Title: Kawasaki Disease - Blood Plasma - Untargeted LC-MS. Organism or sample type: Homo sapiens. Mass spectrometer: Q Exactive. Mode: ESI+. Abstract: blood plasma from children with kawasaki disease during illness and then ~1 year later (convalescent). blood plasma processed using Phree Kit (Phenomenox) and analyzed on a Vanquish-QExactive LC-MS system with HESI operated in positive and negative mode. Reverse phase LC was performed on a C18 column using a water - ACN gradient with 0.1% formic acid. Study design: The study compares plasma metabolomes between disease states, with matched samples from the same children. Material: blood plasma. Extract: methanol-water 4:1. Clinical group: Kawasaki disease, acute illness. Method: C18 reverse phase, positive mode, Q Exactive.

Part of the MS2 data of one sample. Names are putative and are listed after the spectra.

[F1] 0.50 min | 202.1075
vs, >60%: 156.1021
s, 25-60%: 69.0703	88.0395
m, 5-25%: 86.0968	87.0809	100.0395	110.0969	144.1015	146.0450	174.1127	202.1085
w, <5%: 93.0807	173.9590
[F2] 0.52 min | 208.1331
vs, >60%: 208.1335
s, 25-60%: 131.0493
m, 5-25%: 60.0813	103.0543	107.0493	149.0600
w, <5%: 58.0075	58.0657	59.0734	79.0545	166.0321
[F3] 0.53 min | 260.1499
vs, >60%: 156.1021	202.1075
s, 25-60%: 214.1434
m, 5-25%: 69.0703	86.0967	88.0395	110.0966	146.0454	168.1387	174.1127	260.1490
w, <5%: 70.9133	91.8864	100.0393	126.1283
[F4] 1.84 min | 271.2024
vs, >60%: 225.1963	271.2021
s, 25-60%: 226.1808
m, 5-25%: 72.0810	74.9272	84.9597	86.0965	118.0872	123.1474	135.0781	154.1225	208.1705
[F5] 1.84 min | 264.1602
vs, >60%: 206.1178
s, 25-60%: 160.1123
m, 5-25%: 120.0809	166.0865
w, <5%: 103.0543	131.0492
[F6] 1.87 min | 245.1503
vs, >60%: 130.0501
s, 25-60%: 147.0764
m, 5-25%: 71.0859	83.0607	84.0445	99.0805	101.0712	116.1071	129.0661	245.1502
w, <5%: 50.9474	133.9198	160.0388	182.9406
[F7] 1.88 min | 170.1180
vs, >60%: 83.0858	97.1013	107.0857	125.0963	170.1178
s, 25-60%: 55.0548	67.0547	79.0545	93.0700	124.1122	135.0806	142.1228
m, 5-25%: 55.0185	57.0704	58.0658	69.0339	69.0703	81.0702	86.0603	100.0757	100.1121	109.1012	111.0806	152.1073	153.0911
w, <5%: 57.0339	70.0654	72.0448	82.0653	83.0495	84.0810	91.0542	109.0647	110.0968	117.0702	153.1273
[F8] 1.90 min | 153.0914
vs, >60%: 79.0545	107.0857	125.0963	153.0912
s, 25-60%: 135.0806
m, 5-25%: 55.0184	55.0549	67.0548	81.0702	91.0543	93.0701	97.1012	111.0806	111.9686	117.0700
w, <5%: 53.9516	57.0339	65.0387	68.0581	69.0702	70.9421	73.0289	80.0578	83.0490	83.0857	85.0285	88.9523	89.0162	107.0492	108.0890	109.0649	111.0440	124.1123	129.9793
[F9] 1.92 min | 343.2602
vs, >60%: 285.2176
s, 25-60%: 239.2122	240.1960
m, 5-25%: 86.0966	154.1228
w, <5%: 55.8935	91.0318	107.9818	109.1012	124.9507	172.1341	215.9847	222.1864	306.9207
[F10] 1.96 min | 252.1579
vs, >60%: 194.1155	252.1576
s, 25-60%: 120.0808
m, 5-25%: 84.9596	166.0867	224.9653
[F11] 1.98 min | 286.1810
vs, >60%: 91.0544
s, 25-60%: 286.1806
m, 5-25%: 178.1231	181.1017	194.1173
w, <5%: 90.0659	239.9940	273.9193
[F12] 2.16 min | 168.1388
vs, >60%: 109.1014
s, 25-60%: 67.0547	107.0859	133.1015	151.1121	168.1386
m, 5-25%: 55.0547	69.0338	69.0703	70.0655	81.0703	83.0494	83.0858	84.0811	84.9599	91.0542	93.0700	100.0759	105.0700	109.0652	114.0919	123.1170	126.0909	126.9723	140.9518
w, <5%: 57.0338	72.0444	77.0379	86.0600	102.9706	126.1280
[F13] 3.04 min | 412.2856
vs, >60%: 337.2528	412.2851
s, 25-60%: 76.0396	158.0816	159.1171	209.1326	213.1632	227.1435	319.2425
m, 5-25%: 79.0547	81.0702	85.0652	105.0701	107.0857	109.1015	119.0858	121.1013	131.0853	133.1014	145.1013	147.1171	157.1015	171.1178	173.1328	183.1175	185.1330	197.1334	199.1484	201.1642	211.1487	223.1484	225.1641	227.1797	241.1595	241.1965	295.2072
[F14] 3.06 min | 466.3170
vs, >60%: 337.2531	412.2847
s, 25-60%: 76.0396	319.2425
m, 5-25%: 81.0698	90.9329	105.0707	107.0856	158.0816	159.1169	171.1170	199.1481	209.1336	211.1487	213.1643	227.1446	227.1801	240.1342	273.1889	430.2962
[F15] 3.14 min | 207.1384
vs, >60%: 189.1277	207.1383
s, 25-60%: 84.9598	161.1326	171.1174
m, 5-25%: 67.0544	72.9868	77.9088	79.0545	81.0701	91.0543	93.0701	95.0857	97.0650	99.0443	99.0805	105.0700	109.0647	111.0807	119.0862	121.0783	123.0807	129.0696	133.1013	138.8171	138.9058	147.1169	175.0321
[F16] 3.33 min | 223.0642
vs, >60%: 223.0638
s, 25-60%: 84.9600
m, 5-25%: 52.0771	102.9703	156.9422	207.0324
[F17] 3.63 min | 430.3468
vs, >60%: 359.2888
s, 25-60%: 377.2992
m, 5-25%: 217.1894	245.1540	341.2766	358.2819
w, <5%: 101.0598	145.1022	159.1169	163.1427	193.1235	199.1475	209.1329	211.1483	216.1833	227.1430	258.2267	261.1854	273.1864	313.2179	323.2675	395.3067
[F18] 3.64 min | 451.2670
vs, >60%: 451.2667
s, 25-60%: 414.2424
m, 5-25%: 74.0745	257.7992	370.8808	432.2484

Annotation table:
F1 (202.1075): Composition C9H16NO4+; not identified further.
Fragment ions: 69.0703 C5H9+; 86.0968 C5H12N+; 87.0809 C5H11O+; 88.0395 C3H6NO2+; 100.0395 C4H6NO2+; 110.0969 C7H12N+; 144.1015 C7H14NO2+; 146.0450 C5H8NO4+; 156.1021 C8H14NO2+; 174.1127 C8H16NO3+; 202.1085 precursor
F2 (208.1331): Composition C12H18NO2+; not identified further.
Fragment ions: 58.0657 C3H8N+; 60.0813 C3H10N+; 79.0545 C6H7+; 103.0543 C8H7+; 107.0493 C7H7O+; 131.0493 C9H7O+; 149.0600 C9H9O2+; 208.1335 precursor
F3 (260.1499): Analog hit: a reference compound | CC(=O)OCC(NC(CC(C)C)C(=O)O)C(=O)O | [M+H]+ | delta -1.9793 | +CH2 -O. Formula C12H21NO5, [M+H]+. The formula is firmer than the structure.
Fragment ions: 69.0703 C5H9+; 86.0967 C5H12N+; 88.0395 C3H6NO2+; 100.0393 C4H6NO2+; 110.0966 C7H12N+; 126.1283 C8H16N+; 146.0454 C5H8NO4+; 156.1021 C8H14NO2+; 168.1387 C10H18NO+; 174.1127 C8H16NO3+; 202.1075 C9H16NO4+; 214.1434 C11H20NO3+; 260.1490 precursor
F4 (271.2024): Composition C14H27N2O3+; not identified further.
Fragment ions: 72.0810 C4H10N+; 86.0965 C5H12N+; 118.0872 C5H12NO2+; 154.1225 C9H16NO+; 208.1705 C13H22NO+; 225.1963 C13H25N2O+; 226.1808 C13H24NO2+; 271.2021 precursor
F5 (264.1602): Likely formula C15H21NO3 ([M+H]+, ion C15H22NO3+).
Fragment ions: 120.0809 C8H10N+; 160.1123 C11H14N+; 166.0865 C9H12NO2+; 206.1178 C12H16NO2+
Possible structures for C15H21NO3 [M+H]+ (probability): CC(=O)CC(C)(C)NC(Cc1ccccc1)C(=O)O (in silico) (0.11); none of these (0.89)
F6 (245.1503): [M+H]+ of C11H20N2O4; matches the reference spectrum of CCCCCC(=O)NC(CCC(N)=O)C(=O)O.
Fragment ions: 71.0859 C5H11+; 83.0607 C4H7N2+; 84.0445 C4H6NO+; 99.0805 C6H11O+; 101.0712 C4H9N2O+; 116.1071 C6H14NO+; 129.0661 C5H9N2O2+; 130.0501 C5H8NO3+; 147.0764 C5H11N2O3+; 245.1502 precursor
F7 (170.1180): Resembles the [M+H-H2O]+ spectrum of Azelaic acid (O=C(O)CCCCCCCC(=O)O, m/z 171.1016); the precursor differs by +HN -O. Ion formula C9H16NO2+. The link is tentative.
Fragment ions: 55.0185 C3H3O+; 55.0548 C4H7+; 57.0339 C3H5O+; 58.0658 C3H8N+; 67.0547 C5H7+; 69.0339 C4H5O+; 69.0703 C5H9+; 72.0448 C3H6NO+; 79.0545 C6H7+; 81.0702 C6H9+; 82.0653 C5H8N+; 83.0495 C5H7O+; 83.0858 C6H11+; 86.0603 C4H8NO+; 91.0542 C7H7+; 93.0700 C7H9+; 97.1013 C7H13+; 100.1121 C6H14N+; 107.0857 C8H11+; 110.0968 C7H12N+; 111.0806 C7H11O+; 124.1122 C8H14N+; 125.0963 C8H13O+; 135.0806 C9H11O+; 170.1178 precursor
F8 (153.0914): Composition C9H13O2+; not identified further.
Fragment ions: 55.0184 C3H3O+; 55.0549 C4H7+; 67.0548 C5H7+; 69.0702 C5H9+; 79.0545 C6H7+; 81.0702 C6H9+; 91.0543 C7H7+; 93.0701 C7H9+; 97.1012 C7H13+; 107.0857 C8H11+; 109.0649 C7H9O+; 111.0440 C6H7O2+; 111.0806 C7H11O+; 117.0700 C9H9+; 125.0963 C8H13O+; 135.0806 C9H11O+; 153.0912 precursor
F9 (343.2602): Likely formula C18H34N2O4 ([M+H]+, ion C18H35N2O4+).
Fragment ions: 86.0966 C5H12N+; 154.1228 C9H16NO+; 239.2122 C14H27N2O+; 240.1960 C14H26NO2+; 285.2176 C15H29N2O3+
F10 (252.1579): Composition C12H23NNaO3+; not identified further.
Fragment ions: 120.0808 C8H10N+; 194.1155 C9H17NNaO2+; 252.1576 precursor
F11 (286.1810): Likely formula C18H23NO2 ([M+H]+, ion C18H24NO2+).
Fragment ions: 91.0544 C7H7+; 178.1231 C11H16NO+; 181.1017 C14H13+; 194.1173 C11H16NO2+; 286.1806 precursor
Possible structures for C18H23NO2 [M+H]+ (probability): 2-[benzyl(2-phenylmethoxyethyl)amino]ethanol, OCCN(CCOCc1ccccc1)Cc1ccccc1 (0.18); none of these (0.82)
F12 (168.1388): Level 3: related to the [M+H-H2O]+ ion of 3-hydroxy-4-decenoic acid, CCCCCC=CC(O)CC(=O)O, with +HN -O (-0.9840 Da). Ion formula C10H18NO+. Suggests O replaced by NH (such as acid to amide). The scaffold is a hypothesis.
Fragment ions: 55.0547 C4H7+; 57.0338 C3H5O+; 67.0547 C5H7+; 69.0338 C4H5O+; 69.0703 C5H9+; 70.0655 C4H8N+; 81.0703 C6H9+; 83.0494 C5H7O+; 83.0858 C6H11+; 84.0811 C5H10N+; 91.0542 C7H7+; 93.0700 C7H9+; 100.0759 C5H10NO+; 105.0700 C8H9+; 107.0859 C8H11+; 109.0652 C7H9O+; 109.1014 C8H13+; 123.1170 C9H15+; 126.0909 C7H12NO+; 133.1015 C10H13+; 151.1121 C10H15O+; 168.1386 precursor
F13 (412.2856): Composition C26H38NO3+; not identified further. May be an in-source fragment.
Fragment ions: 76.0396 C2H6NO2+; 79.0547 C6H7+; 81.0702 C6H9+; 85.0652 C5H9O+; 105.0701 C8H9+; 107.0857 C8H11+; 109.1015 C8H13+; 119.0858 C9H11+; 121.1013 C9H13+; 131.0853 C10H11+; 133.1014 C10H13+; 145.1013 C11H13+; 147.1171 C11H15+; 157.1015 C12H13+; 158.0816 C7H12NO3+; 159.1171 C12H15+; 171.1178 C13H15+; 173.1328 C13H17+; 183.1175 C14H15+; 185.1330 C14H17+; 197.1334 C15H17+; 199.1484 C15H19+; 201.1642 C15H21+; 209.1326 C16H17+; 211.1487 C16H19+; 213.1632 C16H21+; 223.1484 C17H19+; 225.1641 C17H21+; 227.1435 C16H19O+; 227.1797 C17H23+; 241.1595 C17H21O+; 241.1965 C18H25+; 295.2072 C21H27O+; 319.2425 C24H31+; 337.2528 C24H33O+; 412.2851 precursor
F14 (466.3170): Level 2: glycocholic acid | C26H43NO6 | [M+H]+ | CC(CCC(=O)NCC(=O)O)C1CCC2C3C(O)CC4CC(O)CCC4(C)C3CC(O)C12C.
Fragment ions: 76.0396 C2H6NO2+; 158.0816 C7H12NO3+; 159.1169 C12H15+; 199.1481 C15H19+; 209.1336 C16H17+; 213.1643 C16H21+; 227.1446 C16H19O+; 227.1801 C17H23+; 319.2425 C24H31+; 337.2531 C24H33O+; 412.2847 C26H38NO3+; 430.2962 C26H40NO4+
F15 (207.1384): Composition C13H19O2+; not identified further.
Fragment ions: 67.0544 C5H7+; 79.0545 C6H7+; 81.0701 C6H9+; 91.0543 C7H7+; 93.0701 C7H9+; 95.0857 C7H11+; 97.0650 C6H9O+; 99.0443 C5H7O2+; 99.0805 C6H11O+; 105.0700 C8H9+; 109.0647 C7H9O+; 111.0807 C7H11O+; 119.0862 C9H11+; 123.0807 C8H11O+; 129.0696 C10H9+; 133.1013 C10H13+; 147.1169 C11H15+; 161.1326 C12H17+; 171.1174 C13H15+; 189.1277 C13H17O+; 207.1383 precursor
F16 (223.0642): No annotation.
F17 (430.3468): Unassigned.
F18 (451.2670): Not annotated.
